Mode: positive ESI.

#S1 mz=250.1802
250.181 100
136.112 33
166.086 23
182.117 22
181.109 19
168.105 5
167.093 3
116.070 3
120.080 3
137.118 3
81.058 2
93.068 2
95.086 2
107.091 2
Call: Ion C15H24NO2+, likely [M+H]+ of C15H23NO2; structure open. Class: Carboxylic acids and derivatives. (p = 0.95). Retention 171 s.
Annotated peaks: 95.086 C7H11+; 116.070 C5H10NO2+; 136.112 C9H14N+; 166.086 C9H12NO2+; 167.093 C9H13NO2+•; 181.109 C10H15NO2+•; 182.117 C10H16NO2+; 250.181 C15H24NO2+ precursor

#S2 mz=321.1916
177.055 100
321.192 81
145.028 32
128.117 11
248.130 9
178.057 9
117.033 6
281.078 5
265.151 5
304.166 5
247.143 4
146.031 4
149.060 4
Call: Ion C16H25N4O3+, likely [M+H]+ of C16H24N4O3; structure open. Class: Cinnamic acids and derivatives. (p = 0.98). Retention 110 s.
Annotated peaks: 117.033 C8H5O+; 128.117 C6H14N3+; 145.028 C9H5O2+; 177.055 C10H9O3+; 247.143 C14H19N2O2+; 304.166 C16H22N3O3+; 321.192 C16H25N4O3+ precursor
Candidates for C16H24N4O3 [M+H]+, with the chance of each: CN=C(N)NCCCCNC(=O)C=Cc1ccc(O)c(OC)c1 (in silico), p=20%; something else, p=80%

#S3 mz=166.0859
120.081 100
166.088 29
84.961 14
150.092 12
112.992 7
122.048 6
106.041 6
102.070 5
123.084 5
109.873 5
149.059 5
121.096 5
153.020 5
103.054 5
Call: Ion formula C9H12NO2+; adduct and structure open. (p = 1.00). Retention 204 s.
Annotated peaks: 103.054 C8H7+; 120.081 C8H10N+; 149.059 C9H9O2+; 166.088 C9H12NO2+ precursor
Candidates, with the chance of each: Cinnamic acid, O=C(O)C=Cc1ccccc1 as [M+NH4]+, p=29%; Phenylalanine, NC(Cc1ccccc1)C(=O)O as [M+H]+, p=10%; something else, p=61%

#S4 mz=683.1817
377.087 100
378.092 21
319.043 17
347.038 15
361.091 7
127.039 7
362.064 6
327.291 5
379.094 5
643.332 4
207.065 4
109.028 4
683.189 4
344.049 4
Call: Ion C30H35O18+, likely [M+H]+ of C30H34O18; structure open. (p = 0.92). Retention 175 s.
Annotated peaks: 127.039 C6H7O3+; 361.091 C18H17O8+; 377.087 C18H17O9+; 683.189 C30H35O18+ precursor

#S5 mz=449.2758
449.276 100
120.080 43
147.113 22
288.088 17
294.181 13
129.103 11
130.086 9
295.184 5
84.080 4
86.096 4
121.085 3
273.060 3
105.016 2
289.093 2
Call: Ion C23H37N4O5+, likely [M+H]+ of C23H36N4O5; structure open. (p = 0.95). Retention 151 s.
Annotated peaks: 84.080 C5H10N+; 86.096 C5H12N+; 120.080 C8H10N+; 129.103 C6H13N2O+; 130.086 C6H12NO2+; 147.113 C6H15N2O2+; 294.181 C15H24N3O3+; 449.276 C23H37N4O5+ precursor
Candidates for C23H36N4O5 [M+H]+, with the chance of each: CCC(C)C(NC(C)=O)C(=O)NC(Cc1ccccc1)C(=O)NC(CCCCN)C(=O)O (in silico), p=12%; CC(=O)NC(CC(C)C)C(=O)NC(Cc1ccccc1)C(=O)NC(CCCCN)C(=O)O (in silico), p=8%; something else, p=80%

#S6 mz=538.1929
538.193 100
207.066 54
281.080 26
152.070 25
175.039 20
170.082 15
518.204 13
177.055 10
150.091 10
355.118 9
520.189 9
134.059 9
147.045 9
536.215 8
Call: Ion C25H32NO12+, likely [M+H]+ of C25H31NO12; structure open. (p = 0.96). Retention 121 s.
Annotated peaks: 150.091 C9H12NO+; 152.070 C8H10NO2+; 170.082 C8H12NO3+; 175.039 C10H7O3+; 177.055 C10H9O3+; 207.066 C11H11O4+; 281.080 C17H13O4+; 355.118 C20H19O6+; 538.193 C25H32NO12+ precursor
Candidates for C25H31NO12 [M+H]+, with the chance of each: COc1cc(C=CC(=O)OCC2OC(OCc3cnc(C)c(O)c3CO)C(O)C(O)C2O)cc(OC)c1O (in silico), p=18%; something else, p=82%

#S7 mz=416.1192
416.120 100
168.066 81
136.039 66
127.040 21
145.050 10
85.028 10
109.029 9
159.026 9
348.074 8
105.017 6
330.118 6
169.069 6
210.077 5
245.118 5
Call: Ion C17H22NO11+, likely [M+H]+ of C17H21NO11; structure open. (p = 0.97). Retention 156 s.
Annotated peaks: 85.028 C4H5O2+; 105.017 C3H5O4+; 109.029 C6H5O2+; 127.040 C6H7O3+; 136.039 C7H6NO2+; 145.050 C6H9O4+; 168.066 C8H10NO3+; 210.077 C10H12NO4+; 330.118 C14H20NO8+; 416.120 C17H22NO11+ precursor

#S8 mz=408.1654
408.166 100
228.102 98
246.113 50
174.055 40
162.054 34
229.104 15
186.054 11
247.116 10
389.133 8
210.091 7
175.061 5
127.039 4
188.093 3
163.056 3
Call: Ion C20H26NO8+, likely [M+H]+ of C20H25NO8; structure open. (p = 0.95). Retention 113 s.
Annotated peaks: 127.039 C6H7O3+; 162.054 C9H8NO2+; 174.055 C10H8NO2+; 210.091 C14H12NO+; 228.102 C14H14NO2+; 246.113 C14H16NO3+; 408.166 C20H26NO8+ precursor

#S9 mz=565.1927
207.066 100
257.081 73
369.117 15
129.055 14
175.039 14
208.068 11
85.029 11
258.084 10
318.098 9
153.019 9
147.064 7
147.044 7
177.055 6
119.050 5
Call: Ion C27H33O13+, likely [M+H]+ of C27H32O13; structure open. (p = 0.95). Retention 202 s.
Annotated peaks: 85.029 C4H5O2+; 119.050 C8H7O+; 129.055 C6H9O3+; 147.044 C9H7O2+; 175.039 C10H7O3+; 177.055 C10H9O3+; 207.066 C11H11O4+; 257.081 C15H13O4+; 369.117 C17H21O9+

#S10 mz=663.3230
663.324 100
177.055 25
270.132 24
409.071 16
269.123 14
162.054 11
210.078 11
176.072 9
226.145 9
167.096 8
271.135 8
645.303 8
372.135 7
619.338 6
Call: Unknown. Retention 97 s.

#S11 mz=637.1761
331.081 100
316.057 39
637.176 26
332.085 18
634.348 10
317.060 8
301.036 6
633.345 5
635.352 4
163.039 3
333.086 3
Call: Ion C29H33O16+, likely [M+H]+ of C29H32O16; structure open. (p = 0.99). Retention 205 s.
Annotated peaks: 316.057 C16H12O7+•; 331.081 C17H15O7+; 637.176 C29H33O16+ precursor

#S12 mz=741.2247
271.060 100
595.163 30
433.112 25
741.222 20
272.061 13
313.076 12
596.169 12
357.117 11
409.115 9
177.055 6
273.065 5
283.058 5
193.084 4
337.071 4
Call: Ion formula C33H41O19+; adduct and structure open. Class: Flavonoids. (p = 0.99). Retention 119 s.
Annotated peaks: 177.055 C10H9O3+; 271.060 C15H11O5+; 313.076 C10H17O11+; 337.071 C19H13O6+; 357.117 C16H21O9+; 433.112 C21H21O10+; 595.163 C27H31O15+; 741.222 C33H41O19+ precursor

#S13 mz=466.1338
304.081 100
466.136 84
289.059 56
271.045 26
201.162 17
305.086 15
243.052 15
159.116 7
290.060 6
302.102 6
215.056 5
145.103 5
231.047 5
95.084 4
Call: Ion C21H24NO11+, likely [M+H]+ of C21H23NO11; structure open. Class: Quinolines and derivatives. (p = 0.94). Retention 190 s.
Annotated peaks: 159.116 C12H15+; 215.056 C9H11O6+; 243.052 C13H9NO4+•; 271.045 C11H11O8+; 289.059 C14H11NO6+•; 302.102 C16H16NO5+; 304.081 C15H14NO6+; 466.136 C21H24NO11+ precursor

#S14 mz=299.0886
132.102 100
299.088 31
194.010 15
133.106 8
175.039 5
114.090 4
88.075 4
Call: Ion C13H19N2O2S2+, likely [M+H]+ of C13H18N2O2S2; structure open. (p = 0.99). Retention 137 s.
Annotated peaks: 88.075 C4H10NO+; 114.090 C6H12NO+; 132.102 C6H14NO2+; 194.010 C9H8NS2+; 299.088 C13H19N2O2S2+ precursor
Candidates for C13H18N2O2S2 [M+H]+, with the chance of each: OCCN(CCO)CCSc1nc2ccccc2s1 (in silico), p=21%; something else, p=79%

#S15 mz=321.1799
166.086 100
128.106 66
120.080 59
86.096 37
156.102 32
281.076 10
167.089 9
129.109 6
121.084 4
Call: Ion C17H25N2O4+, likely [M+H]+ of C17H24N2O4; structure open. (p = 0.99). Retention 204 s.
Annotated peaks: 86.096 C5H12N+; 120.080 C8H10N+; 128.106 C7H14NO+; 156.102 C8H14NO2+; 166.086 C9H12NO2+
Candidates for C17H24N2O4 [M+H]+, with the chance of each: CC(=O)NC(CC(C)C)C(=O)NC(Cc1ccccc1)C(=O)O, p=20%; CCC(C)C(NC(C)=O)C(=O)NC(Cc1ccccc1)C(=O)O (in silico), p=16%; something else, p=64%

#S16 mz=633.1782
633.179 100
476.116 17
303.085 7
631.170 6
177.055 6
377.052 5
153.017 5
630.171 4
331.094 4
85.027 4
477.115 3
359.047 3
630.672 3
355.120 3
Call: Ion formula C28H34NaO15+; adduct and structure open. (p = 0.97). Retention 165 s.
Annotated peaks: 153.017 C5H6NaO4+; 177.055 C10H9O3+; 303.085 C14H16NaO6+; 331.094 C19H16NaO4+; 355.120 C11H24NaO11+; 377.052 C8H18NaO15+; 476.116 C19H24O14+•; 633.179 C28H34NaO15+ precursor
Candidates for C28H34O15 [M+Na]+, with the chance of each: Hesperidin, COc1ccc(C2CC(=O)c3c(O)cc(OC4OC(COC5OC(C)C(O)C(O)C5O)C(O)C(O)C4O)cc3O2)cc1O, p=10%; COc1ccc(C2CC(=O)c3c(O)ccc(OC4OC(COC5OC(C)C(O)C(O)C5O)C(O)C(O)C4O)c3O2)cc1O, p=5%; Clematin, COc1cc(C2CC(=O)c3c(O)cc(OC4OC(COC5OC(C)C(O)C(O)C5O)C(O)C(O)C4O)cc3O2)ccc1O, p=4%; COc1ccc(C2CC(=O)c3c(O)cc(OC4OC(CO)C(OC5OC(C)C(O)C(O)C5O)C(O)C4O)cc3O2)cc1O, p=4%; Neohesperidin, COc1ccc(C2CC(=O)c3c(O)cc(OC4OC(CO)C(O)C(O)C4OC4OC(C)C(O)C(O)C4O)cc3O2)cc1O, p=4%; something else, p=73%

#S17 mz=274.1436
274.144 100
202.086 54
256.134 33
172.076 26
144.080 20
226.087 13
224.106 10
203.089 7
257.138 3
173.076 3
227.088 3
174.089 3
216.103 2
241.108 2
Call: Ion C16H20NO3+, likely [M+H]+ of C16H19NO3; structure open. (p = 0.92). Retention 110 s.
Annotated peaks: 144.080 C10H10N+; 172.076 C11H10NO+; 202.086 C12H12NO2+; 226.087 C14H12NO2+; 256.134 C16H18NO2+; 274.144 C16H20NO3+ precursor
Candidates, with the chance of each: COc1c(CC2OC2(C)C)c(=O)n(C)c2ccccc12 as [M+H]+, p=14%; Edulinine, COc1c(CC(O)C(C)(C)O)c(=O)n(C)c2ccccc12 as [M+H-H2O]+, p=11%; Orijanone, COc1c(CC(=O)C(C)C)c(=O)n(C)c2ccccc12 as [M+H]+, p=11%; COc1c2c(nc3c(C)cccc13)OC(C(C)(C)O)C2 as [M+H]+ (in silico), p=6%; something else, p=58%

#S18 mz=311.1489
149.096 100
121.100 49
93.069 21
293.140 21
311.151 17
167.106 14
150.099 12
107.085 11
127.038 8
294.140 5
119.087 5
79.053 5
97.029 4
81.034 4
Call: Ion formula C16H23O6+; adduct and structure open. (p = 1.00). Retention 186 s.
Annotated peaks: 79.053 C6H7+; 81.034 C5H5O+; 93.069 C7H9+; 97.029 C5H5O2+; 107.085 C8H11+; 121.100 C9H13+; 127.038 C6H7O3+; 149.096 C10H13O+; 167.106 C10H15O2+; 311.151 C16H23O6+ precursor

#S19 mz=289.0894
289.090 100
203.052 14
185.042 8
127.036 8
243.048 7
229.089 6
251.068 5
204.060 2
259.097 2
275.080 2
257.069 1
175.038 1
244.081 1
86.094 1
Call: Ion C10H18NaO8+, likely [M+Na]+ of C10H18O8; structure open. (p = 0.95). Retention 34 s.
Annotated peaks: 127.036 C4H8NaO3+; 185.042 C6H10NaO5+; 203.052 C6H12NaO6+; 243.048 C8H12NaO7+; 289.090 C10H18NaO8+ precursor
Candidates for C10H18O8 [M+Na]+, with the chance of each: CC(C)(OC1OC(CO)C(O)C(O)C1O)C(=O)O, p=50%; something else, p=50%

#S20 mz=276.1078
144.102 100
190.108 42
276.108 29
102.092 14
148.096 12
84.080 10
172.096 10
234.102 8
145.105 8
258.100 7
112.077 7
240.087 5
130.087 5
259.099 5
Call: Ion C11H18NO7+, likely [M+H]+ of C11H17NO7; structure open. Class: Carboxylic acids and derivatives. (p = 0.97). Retention 78 s.
Annotated peaks: 102.092 C5H12NO+; 130.087 C6H12NO2+; 144.102 C7H14NO2+; 148.096 C6H14NO3+; 190.108 C8H16NO4+; 240.087 C11H14NO5+; 276.108 C11H18NO7+ precursor

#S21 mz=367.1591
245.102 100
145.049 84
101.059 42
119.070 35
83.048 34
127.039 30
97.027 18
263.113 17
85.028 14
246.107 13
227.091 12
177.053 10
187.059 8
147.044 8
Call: Ion C15H27O10+, likely [M+H]+ of C15H26O10; structure open. (p = 0.96). Retention 100 s.
Annotated peaks: 83.048 C5H7O+; 85.028 C4H5O2+; 97.027 C5H5O2+; 101.059 C5H9O2+; 119.070 C5H11O3+; 127.039 C6H7O3+; 145.049 C6H9O4+; 147.044 C9H7O2+; 245.102 C11H17O6+; 263.113 C11H19O7+

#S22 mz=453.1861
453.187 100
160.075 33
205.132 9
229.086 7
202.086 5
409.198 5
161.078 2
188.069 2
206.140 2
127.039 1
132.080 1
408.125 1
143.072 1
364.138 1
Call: Ion C21H29N2O9+, likely [M+H]+ of C21H28N2O9; structure open. (p = 0.95). Retention 76 s.
Annotated peaks: 127.039 C6H7O3+; 160.075 C10H10NO+; 202.086 C12H12NO2+; 229.086 C14H13O3+; 409.198 C20H29N2O7+; 453.187 C21H29N2O9+ precursor
Candidates for C21H28N2O9 [M+H]+, with the chance of each: CN(C)CCc1c[nH]c2ccc(OC3OC(COC(=O)CC(=O)O)C(O)C(O)C3O)cc12 (in silico), p=12%; CN(C)CCc1c[nH]c2cccc(OC3OC(COC(=O)CC(=O)O)C(O)C(O)C3O)c12 (in silico), p=6%; something else, p=82%

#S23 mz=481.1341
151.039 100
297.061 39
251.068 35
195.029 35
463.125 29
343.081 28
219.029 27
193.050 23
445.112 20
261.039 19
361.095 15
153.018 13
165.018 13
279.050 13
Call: Ion C22H25O12+, likely [M+H]+ of C22H24O12; structure open. (p = 0.95). Retention 122 s.
Annotated peaks: 151.039 C8H7O3+; 153.018 C7H5O4+; 165.018 C8H5O4+; 193.050 C10H9O4+; 195.029 C9H7O5+; 219.029 C11H7O5+; 261.039 C13H9O6+; 279.050 C13H11O7+; 297.061 C13H13O8+; 343.081 C18H15O7+; 445.112 C22H21O10+

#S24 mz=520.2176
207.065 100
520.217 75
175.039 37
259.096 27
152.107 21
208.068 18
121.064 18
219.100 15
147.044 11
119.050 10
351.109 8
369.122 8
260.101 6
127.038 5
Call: Ion C26H34NO10+, likely [M+H]+ of C26H33NO10; structure open. (p = 0.94). Retention 133 s.
Annotated peaks: 119.050 C8H7O+; 121.064 C8H9O+; 127.038 C6H7O3+; 147.044 C9H7O2+; 152.107 C9H14NO+; 175.039 C10H7O3+; 207.065 C11H11O4+; 259.096 C15H15O4+; 520.217 C26H34NO10+ precursor
Candidates for C26H33NO10 [M+H]+, with the chance of each: CNCCc1ccc(OC2OC(COC(=O)C=Cc3cc(OC)c(O)c(OC)c3)C(O)C(O)C2O)cc1 (in silico), p=21%; something else, p=79%

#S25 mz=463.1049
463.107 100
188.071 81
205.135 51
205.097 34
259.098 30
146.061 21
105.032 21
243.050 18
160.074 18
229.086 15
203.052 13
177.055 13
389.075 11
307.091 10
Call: No confident match or formula. Retention 51 s.

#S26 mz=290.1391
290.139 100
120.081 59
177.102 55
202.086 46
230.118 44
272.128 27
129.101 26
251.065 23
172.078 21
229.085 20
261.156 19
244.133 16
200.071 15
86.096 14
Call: Ion C16H20NO4+, likely [M+H]+ of C16H19NO4; structure open. (p = 0.91). Retention 95 s.
Annotated peaks: 86.096 C5H12N+; 120.081 C8H10N+; 200.071 C12H10NO2+; 202.086 C12H12NO2+; 229.085 C14H13O3+; 230.118 C14H16NO2+; 244.133 C15H18NO2+; 272.128 C16H18NO3+; 290.139 C16H20NO4+ precursor

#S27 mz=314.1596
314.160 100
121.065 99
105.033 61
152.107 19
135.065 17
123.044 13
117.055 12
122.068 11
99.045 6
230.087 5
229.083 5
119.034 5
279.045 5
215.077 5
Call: Ion C15H24NO6+, likely [M+H]+ of C15H23NO6; structure open. (p = 0.91). Retention 28 s.
Annotated peaks: 99.045 C5H7O2+; 105.033 C7H5O+; 117.055 C5H9O3+; 119.034 C4H7O4+; 121.065 C8H9O+; 123.044 C7H7O2+; 135.065 C5H11O4+; 152.107 C9H14NO+; 314.160 C15H24NO6+ precursor
Candidates for C15H23NO6 [M+H]+, with the chance of each: CNCCc1ccc(OC2OC(CO)C(O)C(O)C2O)cc1 (in silico), p=22%; something else, p=78%

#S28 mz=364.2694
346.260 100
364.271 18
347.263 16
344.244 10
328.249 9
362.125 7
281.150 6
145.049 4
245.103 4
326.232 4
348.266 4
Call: Ion C18H38NO6+, likely [M+H]+ of C18H37NO6; structure open. (p = 0.99). Retention 97 s.
Annotated peaks: 145.049 C6H9O4+; 328.249 C18H34NO4+; 346.260 C18H36NO5+; 364.271 C18H38NO6+ precursor
Candidates for C18H37NO6 [M+H]+, with the chance of each: OCCCC(O)CCCCCCCCC(O)C1NC(CO)C(O)C1O, p=11%; OCCCC(O)C(O)CCCCCCCCC1NC(CO)C(O)C1O, p=4%; OCCCCC(O)CCCCCCCC(O)C1NC(CO)C(O)C1O (in silico), p=4%; something else, p=81%

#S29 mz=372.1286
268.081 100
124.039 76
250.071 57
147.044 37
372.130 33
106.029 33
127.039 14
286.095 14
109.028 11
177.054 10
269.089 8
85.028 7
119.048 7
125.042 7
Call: Ion C16H22NO9+, likely [M+H]+ of C16H21NO9; structure open. (p = 0.97). Retention 97 s.
Annotated peaks: 85.028 C4H5O2+; 106.029 C6H4NO+; 109.028 C6H5O2+; 119.048 C8H7O+; 124.039 C6H6NO2+; 127.039 C6H7O3+; 147.044 C9H7O2+; 177.054 C10H9O3+; 250.071 C12H12NO5+; 268.081 C12H14NO6+; 372.130 C16H22NO9+ precursor
Candidates for C16H21NO9 [M+H]+, with the chance of each: CC(C)(OC1OC(COC(=O)c2cccnc2)C(O)C(O)C1O)C(=O)O (in silico), p=13%; something else, p=87%

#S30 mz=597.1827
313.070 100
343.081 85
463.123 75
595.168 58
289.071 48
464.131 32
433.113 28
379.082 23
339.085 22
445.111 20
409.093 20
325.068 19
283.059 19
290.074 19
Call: Ion C27H33O15+, likely [M+H]+ of C27H32O15; structure open. (p = 1.00). Retention 135 s.
Annotated peaks: 283.059 C16H11O5+; 289.071 C15H13O6+; 313.070 C17H13O6+; 343.081 C18H15O7+; 433.113 C21H21O10+; 445.111 C22H21O10+; 463.123 C22H23O11+; 464.131 C22H24O11+•
Candidates for C27H32O15 [M+H]+, with the chance of each: Neoeriocitrin, CC1OC(OC2C(Oc3cc(O)c4c(c3)OC(c3ccc(O)c(O)c3)CC4=O)OC(CO)C(O)C2O)C(O)C(O)C1O, p=17%; CC1OC(OC2C(Oc3cc(O)c4c(c3)OC(c3ccc(O)cc3)C(O)C4=O)OC(CO)C(O)C2O)C(O)C(O)C1O, p=6%; CC1OC(OC2C(OC3=Cc4c(O)cc(O)cc4OC3c3ccc(O)c(O)c3)OC(CO)C(O)C2O)C(O)C(O)C1O, p=5%; something else, p=72%

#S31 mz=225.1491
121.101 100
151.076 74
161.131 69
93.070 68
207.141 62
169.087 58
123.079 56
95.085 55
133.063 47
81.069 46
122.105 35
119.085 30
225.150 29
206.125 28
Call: Ion formula C13H21O3+; adduct and structure open. (p = 1.00). Retention 158 s.
Annotated peaks: 81.069 C6H9+; 93.070 C7H9+; 95.085 C7H11+; 119.085 C9H11+; 121.101 C9H13+; 151.076 C9H11O2+; 169.087 C9H13O3+; 225.150 C13H21O3+ precursor

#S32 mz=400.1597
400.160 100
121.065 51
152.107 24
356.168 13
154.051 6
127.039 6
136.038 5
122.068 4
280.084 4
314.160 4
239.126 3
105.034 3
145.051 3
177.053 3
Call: Ion C18H26NO9+, likely [M+H]+ of C18H25NO9; structure open. (p = 0.95). Retention 69 s.
Annotated peaks: 105.034 C7H5O+; 121.065 C8H9O+; 127.039 C6H7O3+; 136.038 C7H6NO2+; 152.107 C9H14NO+; 314.160 C15H24NO6+; 400.160 C18H26NO9+ precursor
Candidates for C18H25NO9 [M+H]+, with the chance of each: CNCCc1ccc(OC2OC(COC(=O)CC(=O)O)C(O)C(O)C2O)cc1 (in silico), p=22%; something else, p=78%

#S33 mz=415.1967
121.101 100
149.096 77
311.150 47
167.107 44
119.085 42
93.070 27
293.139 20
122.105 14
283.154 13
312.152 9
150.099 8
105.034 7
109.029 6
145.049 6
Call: Ion formula C20H31O9+; adduct and structure open. (p = 0.99). Retention 183 s.
Annotated peaks: 93.070 C7H9+; 105.034 C7H5O+; 109.029 C6H5O2+; 119.085 C9H11+; 121.101 C9H13+; 145.049 C6H9O4+; 149.096 C10H13O+; 167.107 C10H15O2+; 283.154 C15H23O5+; 293.139 C16H21O5+; 311.150 C16H23O6+

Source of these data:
Species: Citrus sinensis
MS platform: maXis 4G
Preparation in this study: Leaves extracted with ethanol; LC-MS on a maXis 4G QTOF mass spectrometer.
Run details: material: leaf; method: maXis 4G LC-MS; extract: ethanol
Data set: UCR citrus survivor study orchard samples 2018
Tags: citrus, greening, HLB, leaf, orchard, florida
